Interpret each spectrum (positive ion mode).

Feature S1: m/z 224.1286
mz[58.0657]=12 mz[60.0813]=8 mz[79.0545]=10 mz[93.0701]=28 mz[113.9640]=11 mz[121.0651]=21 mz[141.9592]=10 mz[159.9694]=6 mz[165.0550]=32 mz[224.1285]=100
Ion formula C12H18NO3+; adduct and structure open. (p = 1.00). Retention time: 2.6 min.
Assigned peaks: 224.1285 = precursor; 165.0550 = C9H9O3+ (C3H9N lost); 121.0651 = C8H9O+; 93.0701 = C7H9+; 79.0545 = C6H7+; 60.0813 = C3H10N+; 58.0657 = C3H8N+

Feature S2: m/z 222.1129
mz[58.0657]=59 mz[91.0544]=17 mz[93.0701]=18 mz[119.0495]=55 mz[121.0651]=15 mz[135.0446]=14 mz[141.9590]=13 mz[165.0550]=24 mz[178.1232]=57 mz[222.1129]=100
Ion formula C12H16NO3+; adduct and structure open. (p = 1.00). Retention time: 2.6 min.
Assigned peaks: 222.1129 = precursor; 178.1232 = C11H16NO+ (CO2 lost); 165.0550 = C9H9O3+ (C3H7N lost); 135.0446 = C8H7O2+ (C4H9NO lost); 121.0651 = C8H9O+; 119.0495 = C8H7O+; 93.0701 = C7H9+; 91.0544 = C7H7+; 58.0657 = C3H8N+

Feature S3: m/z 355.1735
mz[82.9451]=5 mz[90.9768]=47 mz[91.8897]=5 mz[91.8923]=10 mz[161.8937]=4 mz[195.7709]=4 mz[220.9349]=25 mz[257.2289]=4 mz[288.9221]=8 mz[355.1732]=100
Not annotated. Retention time: 2.6 min.

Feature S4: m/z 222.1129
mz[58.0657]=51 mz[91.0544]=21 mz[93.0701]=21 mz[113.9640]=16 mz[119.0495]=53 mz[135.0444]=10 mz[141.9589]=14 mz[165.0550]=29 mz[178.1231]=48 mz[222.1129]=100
Ion formula C12H16NO3+; adduct and structure open. (p = 1.00). Retention time: 2.8 min.
Assigned peaks: 222.1129 = precursor; 178.1231 = C11H16NO+ (CO2 lost); 165.0550 = C9H9O3+ (C3H7N lost); 135.0444 = C8H7O2+ (C4H9NO lost); 119.0495 = C8H7O+; 93.0701 = C7H9+; 91.0544 = C7H7+; 58.0657 = C3H8N+

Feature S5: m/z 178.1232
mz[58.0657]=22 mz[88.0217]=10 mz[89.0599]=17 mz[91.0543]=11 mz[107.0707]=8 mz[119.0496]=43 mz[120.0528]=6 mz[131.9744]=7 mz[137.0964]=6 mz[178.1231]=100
Ion formula C11H16NO+; adduct and structure open. (p = 1.00). Retention time: 2.8 min.
Structure candidates for C11H16NO [M]+, most likely first: trimethyl(phenacyl)azanium, C[N+](C)(C)CC(=O)c1ccccc1, p=0.26; (2-formylphenyl)methyl-trimethylazanium, C[N+](C)(C)Cc1ccccc1C=O, p=0.26; (3-formylphenyl)methyl-trimethylazanium, C[N+](C)(C)Cc1cccc(C=O)c1, p=0.10; (4-formylphenyl)methyl-trimethylazanium, C[N+](C)(C)Cc1ccc(C=O)cc1, p=0.06; something else, p=0.32
Assigned peaks: 178.1231 = precursor; 137.0964 = C9H13O+ (C2H3N lost); 119.0496 = C8H7O+ (C3H9N lost); 91.0543 = C7H7+ (C4H9NO lost); 58.0657 = C3H8N+

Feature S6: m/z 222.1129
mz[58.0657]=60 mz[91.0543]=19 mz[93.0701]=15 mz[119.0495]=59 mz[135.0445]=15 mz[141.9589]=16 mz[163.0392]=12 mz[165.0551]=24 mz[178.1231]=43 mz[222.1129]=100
Ion formula C12H16NO3+; adduct and structure open. (p = 1.00). Retention time: 3.0 min.
Assigned peaks: 222.1129 = precursor; 178.1231 = C11H16NO+ (CO2 lost); 165.0551 = C9H9O3+ (C3H7N lost); 163.0392 = C9H7O3+ (C3H9N lost); 135.0445 = C8H7O2+ (C4H9NO lost); 119.0495 = C8H7O+; 93.0701 = C7H9+; 91.0543 = C7H7+; 58.0657 = C3H8N+

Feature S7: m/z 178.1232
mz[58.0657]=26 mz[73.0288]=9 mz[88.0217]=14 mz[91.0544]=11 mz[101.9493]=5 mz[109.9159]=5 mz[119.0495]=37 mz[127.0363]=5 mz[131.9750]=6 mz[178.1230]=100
Ion formula C11H16NO+; adduct and structure open. (p = 1.00). Retention time: 3.0 min.
Structure candidates for C11H16NO [M]+, most likely first: trimethyl(phenacyl)azanium, C[N+](C)(C)CC(=O)c1ccccc1, p=0.26; (2-formylphenyl)methyl-trimethylazanium, C[N+](C)(C)Cc1ccccc1C=O, p=0.26; (3-formylphenyl)methyl-trimethylazanium, C[N+](C)(C)Cc1cccc(C=O)c1, p=0.10; (4-formylphenyl)methyl-trimethylazanium, C[N+](C)(C)Cc1ccc(C=O)cc1, p=0.06; something else, p=0.32
Assigned peaks: 178.1230 = precursor; 119.0495 = C8H7O+ (C3H9N lost); 91.0544 = C7H7+ (C4H9NO lost); 58.0657 = C3H8N+

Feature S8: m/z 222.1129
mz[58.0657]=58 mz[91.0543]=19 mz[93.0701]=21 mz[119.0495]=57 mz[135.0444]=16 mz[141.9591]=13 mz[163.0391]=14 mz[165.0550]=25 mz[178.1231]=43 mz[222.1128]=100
Ion formula C12H16NO3+; adduct and structure open. (p = 1.00). Retention time: 3.1 min.
Assigned peaks: 222.1128 = precursor; 178.1231 = C11H16NO+ (CO2 lost); 165.0550 = C9H9O3+ (C3H7N lost); 163.0391 = C9H7O3+ (C3H9N lost); 135.0444 = C8H7O2+ (C4H9NO lost); 119.0495 = C8H7O+; 93.0701 = C7H9+; 91.0543 = C7H7+; 58.0657 = C3H8N+

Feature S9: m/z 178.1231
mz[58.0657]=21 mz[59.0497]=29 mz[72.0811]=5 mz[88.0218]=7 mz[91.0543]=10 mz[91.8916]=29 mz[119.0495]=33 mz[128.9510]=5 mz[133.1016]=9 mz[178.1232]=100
Ion formula C11H16NO+; adduct and structure open. (p = 1.00). Retention time: 3.1 min.
Structure candidates for C11H16NO [M]+, most likely first: (2-formylphenyl)methyl-trimethylazanium, C[N+](C)(C)Cc1ccccc1C=O, p=0.13; trimethyl(phenacyl)azanium, C[N+](C)(C)CC(=O)c1ccccc1, p=0.09; [(E)-2-(4-hydroxyphenyl)ethenyl]-trimethylazanium, C[N+](C)(C)C=Cc1ccc(O)cc1, p=0.03; something else, p=0.75
Assigned peaks: 178.1232 = precursor; 133.1016 = C10H13+ (CH3NO lost); 119.0495 = C8H7O+ (C3H9N lost); 91.0543 = C7H7+ (C4H9NO lost); 72.0811 = C4H10N+; 59.0497 = C3H7O+; 58.0657 = C3H8N+

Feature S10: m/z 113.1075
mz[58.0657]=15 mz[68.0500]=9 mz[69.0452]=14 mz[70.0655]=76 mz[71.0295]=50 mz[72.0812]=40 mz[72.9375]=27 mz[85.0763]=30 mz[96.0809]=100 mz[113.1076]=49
Ion formula C6H13N2+; adduct and structure open. (p = 1.00). Retention time: 3.2 min.
Assigned peaks: 113.1076 = precursor; 96.0809 = C6H10N+ (NH3 lost); 85.0763 = C4H9N2+ (C2H4 lost); 72.0812 = C4H10N+ (C2H3N lost); 70.0655 = C4H8N+ (C2H5N lost); 69.0452 = C3H5N2+ (C3H8 lost); 68.0500 = C4H6N+ (C2H7N lost); 58.0657 = C3H8N+ (C3H5N lost)

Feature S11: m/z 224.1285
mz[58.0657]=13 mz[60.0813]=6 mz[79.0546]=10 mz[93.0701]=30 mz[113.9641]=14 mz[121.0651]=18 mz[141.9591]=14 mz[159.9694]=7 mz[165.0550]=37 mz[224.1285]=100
Ion formula C12H18NO3+; adduct and structure open. (p = 1.00). Retention time: 3.3 min.
Assigned peaks: 224.1285 = precursor; 165.0550 = C9H9O3+ (C3H9N lost); 121.0651 = C8H9O+; 93.0701 = C7H9+; 79.0546 = C6H7+; 60.0813 = C3H10N+; 58.0657 = C3H8N+

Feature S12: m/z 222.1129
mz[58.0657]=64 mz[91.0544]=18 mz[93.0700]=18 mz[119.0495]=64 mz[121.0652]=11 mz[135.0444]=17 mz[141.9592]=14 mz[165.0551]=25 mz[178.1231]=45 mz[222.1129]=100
Ion formula C12H16NO3+; adduct and structure open. (p = 1.00). Retention time: 3.3 min.
Assigned peaks: 222.1129 = precursor; 178.1231 = C11H16NO+ (CO2 lost); 165.0551 = C9H9O3+ (C3H7N lost); 135.0444 = C8H7O2+ (C4H9NO lost); 121.0652 = C8H9O+; 119.0495 = C8H7O+; 93.0700 = C7H9+; 91.0544 = C7H7+; 58.0657 = C3H8N+

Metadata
Sample origin: Homo sapiens
Acquired on: Q Exactive
Run details: material: serum
Data set: U19 T1000 Serum Untargeted Metabolomics
MassIVE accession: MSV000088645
